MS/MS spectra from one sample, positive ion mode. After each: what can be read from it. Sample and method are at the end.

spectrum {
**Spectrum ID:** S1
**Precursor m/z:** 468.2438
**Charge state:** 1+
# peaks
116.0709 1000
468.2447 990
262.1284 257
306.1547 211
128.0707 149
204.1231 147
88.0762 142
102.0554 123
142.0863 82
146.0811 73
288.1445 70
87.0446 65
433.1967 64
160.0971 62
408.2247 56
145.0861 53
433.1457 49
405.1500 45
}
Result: Best ion formula, uncertain: C20H38NO11+. Estimated probability 0.75. Elutes at 318 s.

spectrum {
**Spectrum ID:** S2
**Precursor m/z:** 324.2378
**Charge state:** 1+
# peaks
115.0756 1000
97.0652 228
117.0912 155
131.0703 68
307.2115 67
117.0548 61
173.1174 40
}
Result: C15H34NO6+; most likely C15H30O6 as [M+NH4]+. No structure assigned. Estimated probability 0.99. Elutes at 325 s.

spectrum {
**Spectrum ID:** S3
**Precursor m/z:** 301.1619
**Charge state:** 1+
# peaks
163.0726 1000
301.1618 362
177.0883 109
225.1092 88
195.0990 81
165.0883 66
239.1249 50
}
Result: C11H21N6O4+; most likely C11H20N6O4 as [M+H]+. No structure assigned. Estimated probability 0.94. Elutes at 335 s.
Ranked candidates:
  0.18 COCNc1nc(N(CO)COC)nc(N(CO)COC)n1 as [M+H-H2O]+
  0.07 COCNc1nc(NC(C)=O)nc(N(COC)COC)n1 as [M+H]+
  0.06 COCN(CO)c1nc(NCO)nc(N(COC)COC)n1 as [M+H-H2O]+
  0.04 COCNc1nc(N(C)COC)nc(N(C=O)COC)n1 as [M+H]+
  0.65 not listed

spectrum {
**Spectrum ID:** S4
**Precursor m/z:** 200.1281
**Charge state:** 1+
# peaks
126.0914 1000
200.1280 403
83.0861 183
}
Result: C10H18NO3+; most likely C10H17NO3 as [M+H]+. No structure assigned. Estimated probability 0.96. Elutes at 331 s.

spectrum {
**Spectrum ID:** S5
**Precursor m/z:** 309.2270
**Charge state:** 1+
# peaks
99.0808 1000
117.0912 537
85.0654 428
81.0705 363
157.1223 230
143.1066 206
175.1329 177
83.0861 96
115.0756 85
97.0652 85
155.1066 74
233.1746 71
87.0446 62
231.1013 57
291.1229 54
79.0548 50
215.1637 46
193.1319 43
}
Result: C15H33O6+; most likely C15H32O6 as [M+H]+. No structure assigned. Likely class: Organooxygen compounds. Estimated probability 0.98. Elutes at 332 s.
Ranked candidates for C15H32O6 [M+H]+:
  0.08 1-[2,2-bis(2-hydroxypropoxymethyl)butoxy]propan-2-ol, CCC(COCC(C)O)(COCC(C)O)COCC(C)O
  0.07 3-[2,2-bis(3-hydroxypropoxymethyl)butoxy]propan-1-ol, CCC(COCCCO)(COCCCO)COCCCO
  0.85 not listed

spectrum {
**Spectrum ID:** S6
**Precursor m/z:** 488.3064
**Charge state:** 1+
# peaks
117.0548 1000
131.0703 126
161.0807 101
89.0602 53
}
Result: C21H46NO11+; most likely C21H42O11 as [M+NH4]+. No structure assigned. Estimated probability 0.97. Elutes at 322 s.
Ranked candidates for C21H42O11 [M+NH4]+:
  0.40 CCOCCOCCOCCOCCOCCOCCOCCOCCOCC(=O)OC
  0.25 CCOC(=O)CCOCCOCCOCCOCCOCCOCCOCCOCCO
  0.35 not listed

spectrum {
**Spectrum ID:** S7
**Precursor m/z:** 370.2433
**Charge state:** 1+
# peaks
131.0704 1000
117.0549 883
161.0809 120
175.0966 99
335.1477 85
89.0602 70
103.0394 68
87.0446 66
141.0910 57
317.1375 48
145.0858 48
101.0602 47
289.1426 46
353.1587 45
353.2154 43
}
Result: C16H36NO8+; most likely C16H32O8 as [M+NH4]+. No structure assigned. Likely class: Carboxylic acids and derivatives. Estimated probability 0.99. Elutes at 318 s.

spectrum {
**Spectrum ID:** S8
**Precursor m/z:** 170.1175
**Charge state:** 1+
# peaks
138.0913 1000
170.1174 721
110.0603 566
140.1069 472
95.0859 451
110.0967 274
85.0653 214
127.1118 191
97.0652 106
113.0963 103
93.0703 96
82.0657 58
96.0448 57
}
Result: Composition C9H16NO2+; not identified further. Estimated probability 1.00. Elutes at 315 s.

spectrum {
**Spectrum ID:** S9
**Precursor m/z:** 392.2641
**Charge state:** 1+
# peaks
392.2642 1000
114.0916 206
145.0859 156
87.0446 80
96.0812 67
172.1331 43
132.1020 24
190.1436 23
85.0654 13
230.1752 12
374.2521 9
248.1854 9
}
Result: Level 4: C19H37NO7 | [M+H]+. Elutes at 330 s.

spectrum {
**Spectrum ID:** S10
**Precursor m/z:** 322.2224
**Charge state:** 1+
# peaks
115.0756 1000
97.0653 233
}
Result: C15H32NO6+; most likely C15H28O6 as [M+NH4]+. No structure assigned. Estimated probability 0.90. Elutes at 334 s.

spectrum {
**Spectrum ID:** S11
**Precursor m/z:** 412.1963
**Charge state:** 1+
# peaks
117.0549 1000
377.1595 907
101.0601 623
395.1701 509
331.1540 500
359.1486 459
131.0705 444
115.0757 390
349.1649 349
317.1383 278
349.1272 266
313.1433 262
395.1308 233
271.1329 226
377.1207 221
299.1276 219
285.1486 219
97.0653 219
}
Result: C20H30NO8+; most likely C20H26O8 as [M+NH4]+. No structure assigned. Estimated probability 0.94. Elutes at 318 s.

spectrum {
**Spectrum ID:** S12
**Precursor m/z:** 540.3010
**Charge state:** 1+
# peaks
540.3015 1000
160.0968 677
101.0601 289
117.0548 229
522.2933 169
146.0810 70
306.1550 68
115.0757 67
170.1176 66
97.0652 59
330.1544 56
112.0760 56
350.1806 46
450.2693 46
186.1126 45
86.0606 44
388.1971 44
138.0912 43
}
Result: Formula only (level 4): ion C24H46NO12+; adduct uncertain. Elutes at 316 s.

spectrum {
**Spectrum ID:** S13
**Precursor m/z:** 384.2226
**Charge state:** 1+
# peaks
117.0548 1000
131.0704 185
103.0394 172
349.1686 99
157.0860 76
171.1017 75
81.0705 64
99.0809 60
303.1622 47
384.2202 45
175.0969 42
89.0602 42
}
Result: C16H34NO9+; most likely C16H30O9 as [M+NH4]+. No structure assigned. Estimated probability 0.90. Elutes at 327 s.

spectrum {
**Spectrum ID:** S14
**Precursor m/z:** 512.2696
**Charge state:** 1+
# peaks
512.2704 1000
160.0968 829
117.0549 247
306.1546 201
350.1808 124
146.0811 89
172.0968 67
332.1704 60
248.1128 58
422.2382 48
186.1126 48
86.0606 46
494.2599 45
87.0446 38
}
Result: Formula only (level 4): ion C22H42NO12+; adduct uncertain. Elutes at 317 s.

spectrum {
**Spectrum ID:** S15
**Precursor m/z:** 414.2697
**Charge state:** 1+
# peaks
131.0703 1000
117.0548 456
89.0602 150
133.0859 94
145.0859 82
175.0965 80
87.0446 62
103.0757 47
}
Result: C18H40NO9+; most likely C18H36O9 as [M+NH4]+. No structure assigned. Estimated probability 0.95. Elutes at 337 s.
Ranked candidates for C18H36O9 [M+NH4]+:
  0.19 COC(=O)COCCOCCOCCOCCOCCOCCOC(C)C
  0.08 CCOCCOCCOCCOCCOCCOCCOCCC(=O)OC
  0.73 not listed

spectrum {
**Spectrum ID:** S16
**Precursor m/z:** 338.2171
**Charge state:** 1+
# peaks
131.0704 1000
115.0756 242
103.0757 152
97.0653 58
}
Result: C15H32NO7+; most likely C15H28O7 as [M+NH4]+. No structure assigned. Estimated probability 0.93. Elutes at 337 s.

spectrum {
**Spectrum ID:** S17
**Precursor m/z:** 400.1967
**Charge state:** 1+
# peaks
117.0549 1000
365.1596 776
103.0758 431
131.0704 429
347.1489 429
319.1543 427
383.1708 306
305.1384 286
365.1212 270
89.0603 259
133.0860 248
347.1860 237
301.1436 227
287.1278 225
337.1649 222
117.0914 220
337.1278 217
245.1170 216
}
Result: C19H30NO8+; most likely C19H26O8 as [M+NH4]+. No structure assigned. Estimated probability 0.94. Elutes at 323 s.

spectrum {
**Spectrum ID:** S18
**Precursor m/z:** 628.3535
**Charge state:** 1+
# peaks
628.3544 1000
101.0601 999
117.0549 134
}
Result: Formula C28H53NO14 ([M+H]+), rings plus double bonds: 3. No structure assigned. Elutes at 328 s.

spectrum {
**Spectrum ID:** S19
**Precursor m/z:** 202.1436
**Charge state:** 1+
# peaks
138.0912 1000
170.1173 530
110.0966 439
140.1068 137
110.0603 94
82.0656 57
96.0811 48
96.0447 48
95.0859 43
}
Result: C10H20NO3+; most likely C10H19NO3 as [M+H]+. No structure assigned. Estimated probability 0.98. Elutes at 315 s.

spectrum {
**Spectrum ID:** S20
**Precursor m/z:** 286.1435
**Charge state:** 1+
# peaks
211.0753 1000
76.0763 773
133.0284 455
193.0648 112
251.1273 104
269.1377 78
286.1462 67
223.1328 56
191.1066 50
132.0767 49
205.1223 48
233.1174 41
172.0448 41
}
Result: C17H20NO3+; most likely C17H19NO3 as [M+H]+. No structure assigned. Estimated probability 0.96. Elutes at 335 s.

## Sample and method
Source given for the study: environmental samples
Acquired on: Q Exactive
Preparation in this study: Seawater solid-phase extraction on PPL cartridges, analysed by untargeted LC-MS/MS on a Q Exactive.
Material: coastal sea water DOM
Extract: PPL solid-phase extraction
Study: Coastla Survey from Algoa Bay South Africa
